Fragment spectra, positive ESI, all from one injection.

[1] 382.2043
(126.0218;10000) C2H8NO3S+
(131.0853;1455) C10H11+
(145.1010;1820) C11H13+
(159.1167;2257) C12H15+
(173.1323;4062) C13H17+
(215.1791;1428) C16H23+ (loss of C4H9NO4S)
(229.1949;1257)
(239.1792;2065) C18H23+ (loss of C2H9NO4S)
(257.1897;5044) C18H25O+ (loss of C2H7NO3S)
(382.2037;3945) precursor
Which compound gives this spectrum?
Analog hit: FA 20:5 amide of taurine | [M+H]+ | delta -28.0313 | -C2H4. Formula C20H31NO4S, [M+H]+. Reads as C2H4 fewer (chain two carbons shorter). Treat the relationship as a lead only. tR 275 s.

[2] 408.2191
(86.0965;2047)
(126.0218;10000) C2H8NO3S+
(131.0854;1859) C10H11+
(171.1165;1442) C13H15+
(185.1322;1688) C14H17+
(199.1481;1704) C15H19+
(241.1949;1403) C18H25+ (loss of C4H9NO4S)
(265.1947;2474) C20H25+ (loss of C2H9NO4S)
(283.2055;5513) C20H27O+ (loss of C2H7NO3S)
(408.2177;2795) precursor
What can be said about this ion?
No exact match. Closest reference: FA 20:5 amide of taurine ([M+H]+ 410.2360), shifted by -2.0157 (-H2). Ion C22H34NO4S+, neutral C22H33NO4S. Suggests two fewer hydrogens (one more ring or double bond). The formula is firmer than the structure. tR 293 s.

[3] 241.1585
(129.0697;999) C10H9+ (loss of C7H12O)
(141.0697;1085) C11H9+ (loss of C6H12O)
(143.0854;681) C11H11+ (loss of C6H10O)
(157.1012;820) C12H13+ (loss of C5H8O)
(167.0854;698) C13H11+ (loss of C4H10O)
(181.1010;1849) C14H13+ (loss of C3H8O)
(195.1165;648) C15H15+ (loss of C2H6O)
(197.1322;754) C15H17+ (loss of C2H4O)
(223.1480;3611) C17H19+ (loss of H2O)
(241.1585;10000) precursor
Best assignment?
The ion is C17H21O+. Confidence 0.99. tR 299 s.

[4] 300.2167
(60.0812;689) C3H10N+
(69.0701;496) C5H9+
(85.0284;10000) C4H5O2+
(93.0699;281)
(136.0617;727)
(139.1116;1375) C9H15O+ (loss of C7H15NO3)
(157.1220;676) C9H17O2+ (loss of C7H13NO2)
(241.1432;2412) C13H21O4+ (loss of C3H9N)
(282.1932;411)
(300.2172;3103) precursor
Best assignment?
Lipid: CAR 9:1 (C16H29NO4, [M+H]+). The chain is known only by its carbons and double bonds. tR 239 s.

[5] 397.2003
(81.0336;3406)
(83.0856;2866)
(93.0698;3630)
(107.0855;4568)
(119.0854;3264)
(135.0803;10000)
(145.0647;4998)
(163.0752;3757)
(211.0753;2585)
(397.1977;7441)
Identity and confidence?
Not annotated. tR 337 s.

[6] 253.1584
(167.0854;870) C13H11+ (loss of C5H10O)
(169.1009;1459) C13H13+ (loss of C5H8O)
(181.1010;920) C14H13+ (loss of C4H8O)
(183.1167;1207) C14H15+ (loss of C4H6O)
(193.1011;1268) C15H13+ (loss of C3H8O)
(209.1324;2032) C16H17+ (loss of C2H4O)
(211.1480;1556) C16H19+ (loss of C2H2O)
(225.1635;1017) C17H21+ (loss of CO)
(235.1482;2883) C18H19+ (loss of H2O)
(253.1585;10000) precursor
Identity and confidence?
The ion is C18H21O+. Confidence 0.99. tR 301 s.

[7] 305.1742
(79.0543;7329) C6H7+
(81.0700;6270) C6H9+
(91.0541;5166) C7H7+
(93.0698;7637) C7H9+
(105.0698;6030) C8H9+
(121.0647;5347) C8H9O+ (loss of C10H16O3)
(131.0854;5239) C10H11+ (loss of C8H14O4)
(149.0960;8086) C10H13O+ (loss of C8H12O3)
(287.1627;6187)
(305.1747;10000) precursor
What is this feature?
Level 3: related to the [M+H-H2O]+ ion of 12,15-dihydroxy-7-methyl-8-oxabicyclo[11.3.0]hexadeca-2,10-dien-9-one, CC1CCCC=CC2CC(O)CC2C(O)C=CC(=O)O1, with +C2H2O (+42.0106 Da). That gives C18H25O4+. Treat the relationship as a lead only. tR 277 s.

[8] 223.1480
(81.0700;498) C6H9+ (loss of C11H10)
(93.0698;559) C7H9+ (loss of C10H10)
(95.0854;688) C7H11+ (loss of C10H8)
(129.0697;724) C10H9+ (loss of C7H10)
(141.0697;1672) C11H9+ (loss of C6H10)
(155.0854;651) C12H11+ (loss of C5H8)
(167.0853;1063) C13H11+ (loss of C4H8)
(181.1010;3911) C14H13+ (loss of C3H6)
(195.1166;826) C15H15+ (loss of C2H4)
(223.1481;10000) precursor
Identity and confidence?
The ion is C17H19+. Confidence 0.99. tR 299 s.

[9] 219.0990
(91.0541;1118) C7H7+ (loss of C4H9NaO3)
(105.0696;1055) C8H9+ (loss of C3H7NaO3)
(131.0853;1716) C10H11+ (loss of CH5NaO3)
(145.1009;1186) C11H13+ (loss of H3NaO3)
(159.0805;1141) C11H11O+ (loss of H5NaO2)
(159.1168;1490)
(173.1322;1315)
(191.1429;1371)
(201.1269;1115)
(219.0992;10000) precursor
Annotation?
The ion is C11H16NaO3+. Another ion of the same compound would help confirm this. Confidence 0.91. tR 225 s.

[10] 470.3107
(81.0700;3938) C6H9+
(86.0601;5181) C4H8NO+
(93.0698;2242) C7H9+
(95.0855;4070) C7H11+
(107.0855;1991) C8H11+
(109.1012;2137) C8H13+
(121.1010;2253) C9H13+
(135.1167;1785) C10H15+
(272.2371;2544) C19H30N+ (loss of C6H14O7)
(290.2477;10000) C19H32NO+ (loss of C6H12O6)
Best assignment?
The ion is C25H44NO7+. Confidence 0.99. tR 300 s.

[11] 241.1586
(129.0697;1593) C10H9+ (loss of C7H12O)
(143.0856;1519) C11H11+ (loss of C6H10O)
(157.1012;3030) C12H13+ (loss of C5H8O)
(171.1167;1892) C13H15+ (loss of C4H6O)
(181.1010;3550) C14H13+ (loss of C3H8O)
(185.1325;1190) C14H17+ (loss of C3H4O)
(195.1168;1224) C15H15+ (loss of C2H6O)
(199.1482;1401) C15H19+ (loss of C2H2O)
(223.1480;2556) C17H19+ (loss of H2O)
(241.1585;10000) precursor
Identity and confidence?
The ion is C17H21O+. Confidence 0.99. tR 330 s.

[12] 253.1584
(167.0853;850) C13H11+ (loss of C5H10O)
(169.1011;1578) C13H13+ (loss of C5H8O)
(181.1010;834) C14H13+ (loss of C4H8O)
(183.1165;1241) C14H15+ (loss of C4H6O)
(193.1010;1035) C15H13+ (loss of C3H8O)
(209.1323;1255) C16H17+ (loss of C2H4O)
(211.1118;1031) C15H15O+ (loss of C3H6)
(225.1634;1074) C17H21+ (loss of CO)
(235.1481;2200) C18H19+ (loss of H2O)
(253.1586;10000) precursor
What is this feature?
The ion is C18H21O+. Confidence 0.99. tR 269 s.

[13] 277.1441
(81.0699;1395) C6H9+ (loss of C10H12O4)
(111.0439;1250) C6H7O2+ (loss of C10H14O2)
(137.0595;10000) C8H9O2+ (loss of C8H12O2)
(165.0908;1240) C10H13O2+ (loss of C6H8O2)
(189.0908;1016) C12H13O2+ (loss of C4H8O2)
(215.1065;724) C14H15O2+ (loss of C2H6O2)
(217.1221;821) C14H17O2+ (loss of C2H4O2)
(231.1378;2915) C15H19O2+ (loss of CH2O2)
(241.1220;1113) C16H17O2+ (loss of 2 H2O)
(259.1326;2256) C16H19O3+ (loss of H2O)
What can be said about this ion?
The ion is C16H21O4+. Confidence 0.99. tR 303 s.

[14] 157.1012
(55.0547;991) C4H7+ (loss of C8H6)
(69.0702;587) C5H9+ (loss of C7H4)
(83.0856;1149)
(91.0542;544) C7H7+ (loss of C5H6)
(93.0699;449) C7H9+ (loss of C5H4)
(115.0542;569) C9H7+ (loss of C3H6)
(128.0619;651)
(129.0697;6685) C10H9+ (loss of C2H4)
(142.0777;3127) C11H10+•
(157.1012;10000) precursor
Annotation?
The ion is C12H13+. Confidence 0.99. tR 279 s.

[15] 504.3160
(57.0703;6724) C4H9+
(85.0284;2489) C4H5O2+
(94.0650;2023) C6H8N+
(96.0806;1996) C6H10N+
(127.1115;4719) C8H15O+
(145.1009;5796) C11H13+
(193.1583;10000) C13H21O+
(288.2316;2788)
(306.2422;4353) C19H32NO2+ (loss of C6H14O7)
(324.2528;4729) C19H34NO3+ (loss of C6H12O6)
What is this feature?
Ion C25H46NO9+, likely [M+H]+ of C25H45NO9; structure open. Confidence 0.83. tR 238 s.

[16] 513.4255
(69.0701;796) C5H9+
(81.0700;1469) C6H9+
(83.0856;988) C6H11+
(86.0965;6733) C5H12N+
(95.0855;1460) C7H11+
(97.1011;1266) C7H13+
(109.1011;589) C8H13+
(132.1018;10000) C6H14NO2+
(135.1167;1276) C10H15+
(137.1323;512) C10H17+
Annotation?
The ion is C29H57N2O5+. Class: Carboxylic acids and derivatives. Confidence 0.94. tR 291 s.

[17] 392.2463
(67.0545;435) C5H7+
(69.0701;463) C5H9+
(81.0700;694) C6H9+
(83.0855;459) C6H11+
(93.0700;224)
(95.0855;1182) C7H11+
(109.1011;612) C8H13+
(123.1168;244)
(140.0375;10000) C3H10NO3S+
(392.2478;1307) precursor
Identity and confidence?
Ion formula probably C19H38NO5S+. Confidence 0.59. tR 317 s.

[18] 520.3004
(69.0702;210)
(86.0965;1271) C5H12N+
(97.1012;351)
(104.1069;10000) C5H14NO+
(111.1168;293)
(146.9816;407) C2H5NaO4P+
(283.2264;399)
(429.2009;864)
(461.2269;2935) C20H39NaO8P+ (loss of C3H9N)
(520.2986;310) precursor
Annotation?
Ion C23H48NNaO8P+, likely [M+Na]+ of C23H48NO8P; structure open. Class: Glycerophospholipids. Confidence 0.93. tR 327 s.

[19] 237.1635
(56.9652;1696)
(167.0853;1019) C13H11+ (loss of C5H10)
(169.1010;737) C13H13+ (loss of C5H8)
(181.1010;2427) C14H13+ (loss of C4H8)
(195.1167;3708) C15H15+ (loss of C3H6)
(208.1245;753) C16H16+•
(209.1324;1848) C16H17+ (loss of C2H4)
(211.1003;532)
(229.1110;2174)
(237.1640;10000) precursor
What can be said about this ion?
The ion is C18H21+. Confidence 1.00. tR 275 s.

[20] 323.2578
(67.0545;5729) C5H7+
(69.0702;4905) C5H9+
(81.0700;10000) C6H9+
(83.0856;4676) C6H11+
(93.0698;5683) C7H9+
(95.0854;8674) C7H11+
(105.0697;4845) C8H9+
(123.0802;5603) C8H11O+
(305.2467;6039) C20H33O2+ (loss of H2O)
(323.2578;5505) precursor
Best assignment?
Ion C20H35O3+, likely [M+H]+ of C20H34O3; structure open. Confidence 0.70. tR 309 s.
Structure candidates for C20H34O3 [M+H]+, most likely first: CCCCCCc1oc(CCCCCCCC(=O)O)c(C)c1C (in silico): 6%; Imbricatolic Acid, C=C1CCC2C(C)(C(=O)O)CCCC2(C)C1CCC(C)CCO: 5%; CCCCCc1oc(CCCCCCCCC(=O)O)c(C)c1C: 5%; 7-(5-heptyl-3,4-dimethylfuran-2-yl)heptanoic acid, CCCCCCCc1oc(CCCCCCC(=O)O)c(C)c1C: 5%; other: 79%

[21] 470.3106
(81.0699;880) C6H9+
(82.0651;1594) C5H8N+
(85.0284;1547) C4H5O2+
(93.0697;1135) C7H9+
(94.0650;1202) C6H8N+
(107.0853;1027) C8H11+
(112.0754;1119) C6H10NO+
(290.2473;2427) C19H32NO+ (loss of C6H12O6)
(308.2579;10000) C19H34NO2+ (loss of C6H10O5)
(470.3107;3262) precursor
Which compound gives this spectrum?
Ion formula probably C25H44NO7+. Confidence 0.53. tR 224 s.

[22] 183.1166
(58.0646;629)
(91.0542;768) C7H7+ (loss of C7H8)
(117.0697;671) C9H9+ (loss of C5H6)
(119.0854;992) C9H11+ (loss of C5H4)
(129.0697;561) C10H9+ (loss of C4H6)
(137.0959;516)
(141.0697;5693) C11H9+ (loss of C3H6)
(155.0854;3059) C12H11+ (loss of C2H4)
(168.0932;804) C13H12+•
(183.1166;10000) precursor
Which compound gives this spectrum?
The ion is C14H15+. Confidence 1.00. tR 271 s.

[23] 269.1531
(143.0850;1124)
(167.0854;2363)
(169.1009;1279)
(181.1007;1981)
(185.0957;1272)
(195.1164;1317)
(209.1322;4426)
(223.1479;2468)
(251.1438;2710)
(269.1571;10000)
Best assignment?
Not annotated. tR 228 s.

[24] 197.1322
(67.0545;1592) C5H7+ (loss of C10H10)
(81.0700;1429) C6H9+ (loss of C9H8)
(91.0542;1453) C7H7+ (loss of C8H10)
(117.0698;1846) C9H9+ (loss of C6H8)
(129.0697;2313) C10H9+ (loss of C5H8)
(133.1010;952) C10H13+ (loss of C5H4)
(141.0697;3962) C11H9+ (loss of C4H8)
(155.0854;3474) C12H11+ (loss of C3H6)
(169.1011;2771) C13H13+ (loss of C2H4)
(197.1324;10000) precursor
Best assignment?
The ion is C15H17+. Confidence 0.99. tR 274 s.

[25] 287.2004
(83.0492;341) C5H7O+
(97.0648;10000) C6H9O+ (loss of C13H18O)
(109.0648;5786) C7H9O+ (loss of C12H18O)
(123.0803;467) C8H11O+ (loss of C11H16O)
(145.1012;284) C11H13+ (loss of C8H14O2)
(173.1323;340) C13H17+ (loss of C6H10O2)
(185.1326;263) C14H17+ (loss of C5H10O2)
(211.1482;283) C16H19+ (loss of C3H8O2)
(269.1897;517) C19H25O+ (loss of H2O)
(287.2003;8101) precursor
Annotation?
Putatively 4-Androstene-3,17-dione (C19H26O2, [M+H]+): CC12CCC3C(CCC4=CC(=O)CCC43C)C1CCC2=O Isomers are not excluded. Compound class: Lipids and lipid-like molecules / Steroids and steroid derivatives. tR 305 s.

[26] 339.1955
(79.0543;3062) C6H7+
(81.0700;4072) C6H9+
(91.0542;2751) C7H7+
(105.0698;3010) C8H9+
(109.0648;3142) C7H9O+
(117.0697;2720) C9H9+
(131.0854;3245) C10H11+
(187.1115;3818) C13H15O+ (loss of C9H12O2)
(321.1844;3672) C22H25O2+ (loss of H2O)
(339.1948;10000) precursor
What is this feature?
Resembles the [M+H-H2O]+ spectrum of Canrenoic acid (CC12CCC(=O)C=C1C=CC1C2CCC2(C)C1CCC2(O)CCC(=O)O, m/z 341.2111); the precursor differs by -H2. That gives C22H27O3+. The link is tentative. tR 263 s.

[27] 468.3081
(69.0702;365)
(109.0049;414) C2H6O3P+
(126.0314;1302) C2H9NO3P+
(164.0470;1149) C5H11NO3P+
(165.0310;867) C5H10O4P+
(182.0576;10000) C5H13NO4P+
(325.2737;396)
(343.2841;1654) C20H39O4+ (loss of C2H8NO3P)
(432.2869;1387) C22H43NO5P+ (loss of 2 H2O)
(450.2978;1721) C22H45NO6P+ (loss of H2O)
Identity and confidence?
The ion is C22H47NO7P+. Confidence 0.94. tR 304 s.

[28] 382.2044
(126.0218;10000) C2H8NO3S+
(131.0854;1500) C10H11+
(145.1010;1683) C11H13+
(159.1167;1628) C12H15+
(173.1322;2515) C13H17+
(215.1792;6650) C16H23+ (loss of C4H9NO4S)
(229.1947;1503)
(239.1792;2939) C18H23+ (loss of C2H9NO4S)
(257.1896;5830) C18H25O+ (loss of C2H7NO3S)
(382.2046;4221) precursor
Identity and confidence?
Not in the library, but it fragments like FA 20:5 amide of taurine offset by -28.0313 = -C2H4. Formula C20H31NO4S, [M+H]+. Most simply C2H4 fewer (chain two carbons shorter), position undetermined. The link is tentative. tR 324 s.

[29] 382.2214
(86.0965;1140) C5H12N+
(88.0393;2472) C3H6NO2+
(93.0698;1333) C7H9+
(111.0803;4370) C7H11O+
(112.1119;750) C7H14N+
(140.1068;6592) C8H14NO+
(186.1123;10000) C9H16NO3+ (loss of C11H16O3)
(194.1174;955) C11H16NO2+ (loss of C9H16O4)
(212.1278;1398) C11H18NO3+ (loss of C9H14O3)
(258.1334;1418) C12H20NO5+ (loss of C8H12O)
What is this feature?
The ion is C20H32NO6+. Confidence 0.95. tR 226 s.

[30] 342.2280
(79.0544;6562) C6H7+
(81.0699;3794) C6H9+
(91.0542;3252) C7H7+
(93.0698;4749) C7H9+
(95.0854;4373) C7H11+
(105.0698;10000) C8H9+
(107.0490;5918) C7H7O+
(107.0854;2742) C8H11+
(123.0803;6855) C8H11O+
(151.0753;5342) C9H11O2+ (loss of C9H21NO3)
What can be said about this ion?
Ion C18H32NO5+, likely [M+NH4]+ of C18H28O5; structure open. Confidence 0.98. tR 271 s.

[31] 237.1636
(81.0700;456) C6H9+ (loss of C12H12)
(95.0855;674) C7H11+ (loss of C11H10)
(167.0853;1506) C13H11+ (loss of C5H10)
(169.1010;436) C13H13+ (loss of C5H8)
(181.1010;1763) C14H13+ (loss of C4H8)
(194.1091;419) C15H14+•
(195.1166;4021) C15H15+ (loss of C3H6)
(208.1242;620) C16H16+•
(209.1323;1598) C16H17+ (loss of C2H4)
(237.1639;10000) precursor
What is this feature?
The ion is C18H21+. Confidence 1.00. tR 341 s.

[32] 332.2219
(76.0395;10000) C2H6NO2+
(131.0854;3497) C10H11+
(145.1010;3279) C11H13+ (loss of C9H17NO3)
(159.1168;4226) C12H15+ (loss of C8H15NO3)
(173.1323;7450) C13H17+ (loss of C7H13NO3)
(183.1167;3847) C14H15+ (loss of C6H15NO3)
(215.1794;3109) C16H23+ (loss of C4H7NO3)
(239.1793;5684) C18H23+ (loss of C2H7NO3)
(257.1898;8125) C18H25O+ (loss of C2H5NO2)
(332.2234;5250) precursor
What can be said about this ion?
The ion is C20H30NO3+. Class: Carboxylic acids and derivatives. Confidence 1.00. tR 304 s.

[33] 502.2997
(57.0703;4272) C4H9+
(80.0495;6841) C5H6N+
(82.0651;3933) C5H8N+
(94.0650;4607) C6H8N+
(98.0599;4622) C5H8NO+
(112.0755;5068) C6H10NO+
(191.1426;4993) C13H19O+
(193.1584;9619) C13H21O+
(304.2266;10000) C19H30NO2+ (loss of C6H14O7)
(322.2372;8496) C19H32NO3+ (loss of C6H12O6)
What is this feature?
Ion C25H44NO9+, likely [M+H]+ of C25H43NO9; structure open. Confidence 0.94. tR 246 s.

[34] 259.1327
(151.0753;1897) C9H11O2+ (loss of C7H8O)
(165.0909;4670) C10H13O2+ (loss of C6H6O)
(189.0909;3574) C12H13O2+ (loss of C4H6O)
(203.1064;1775) C13H15O2+ (loss of C3H4O)
(213.1273;1898) C15H17O+ (loss of CH2O2)
(215.1067;4602) C14H15O2+ (loss of C2H4O)
(217.1222;3123) C14H17O2+ (loss of C2H2O)
(231.1378;5825) C15H19O2+ (loss of CO)
(241.1222;5132) C16H17O2+ (loss of H2O)
(259.1327;10000) precursor
Which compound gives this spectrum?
The ion is C16H19O3+. Confidence 1.00. tR 303 s.

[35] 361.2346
(67.0545;76) C5H7+
(69.0702;56) C5H9+
(81.0699;76) C6H9+
(109.0646;57) C7H9O+
(131.0855;64) C10H11+
(133.1012;56) C10H13+
(233.1148;131) C12H18NaO3+ (loss of C8H16O)
(343.1824;52)
(343.2242;1078) C20H32NaO3+ (loss of H2O)
(361.2354;10000) precursor
What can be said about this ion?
Ion C20H34NaO4+, likely [M+Na]+ of C20H34O4; structure open. Confidence 0.91. tR 318 s.

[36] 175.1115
(91.0541;6855) C7H7+ (loss of C5H8O)
(105.0697;2998) C8H9+ (loss of C4H6O)
(119.0854;3691) C9H11+ (loss of C3H4O)
(129.0696;2466) C10H9+ (loss of C2H6O)
(131.0853;1898) C10H11+ (loss of C2H4O)
(133.0646;1689) C9H9O+ (loss of C3H6)
(133.1009;3206) C10H13+ (loss of C2H2O)
(147.1165;1937) C11H15+ (loss of CO)
(157.1010;3215) C12H13+ (loss of H2O)
(175.1115;10000) precursor
What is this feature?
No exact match. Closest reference: 3-(2-methylpropyl)-3a,4,5,6-tetrahydro-2-benzofuran-1(3h)-one, CC(C)CC1OC(=O)C2=CCCCC21 ([M+H-H2O]+ 177.1274), shifted by -2.0157 (-H2). That gives C12H15O+. Treat the relationship as a lead only. tR 245 s.

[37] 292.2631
(67.0545;1577) C5H7+
(69.0702;1411) C5H9+
(79.0543;1395) C6H7+
(81.0700;4204) C6H9+
(86.0601;4624) C4H8NO+
(93.0698;1851) C7H9+ (loss of C12H25NO)
(95.0855;2355) C7H11+ (loss of C12H23NO)
(107.0854;1532) C8H11+ (loss of C11H23NO)
(274.1883;1744)
(292.2631;10000) precursor
Identity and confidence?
The ion is C19H34NO+. Confidence 0.92. tR 314 s.

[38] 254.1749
(95.0854;168)
(96.0807;284)
(98.0600;1022) C5H8NO+ (loss of C9H16O2)
(112.0756;333)
(124.0756;4734) C7H10NO+ (loss of C7H14O2)
(138.0913;197)
(180.1745;425) C12H22N+ (loss of C2H2O3)
(197.1537;143)
(208.1695;10000) C13H22NO+ (loss of CH2O2)
(254.1757;5317) precursor
Annotation?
Ion C14H24NO3+, likely [M+H]+ of C14H23NO3; structure open. Class: Carboxylic acids and derivatives. Confidence 0.76. tR 287 s.

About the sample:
Source given for the study: environmental samples
Mass spectrometer: Q Exactive
Preparation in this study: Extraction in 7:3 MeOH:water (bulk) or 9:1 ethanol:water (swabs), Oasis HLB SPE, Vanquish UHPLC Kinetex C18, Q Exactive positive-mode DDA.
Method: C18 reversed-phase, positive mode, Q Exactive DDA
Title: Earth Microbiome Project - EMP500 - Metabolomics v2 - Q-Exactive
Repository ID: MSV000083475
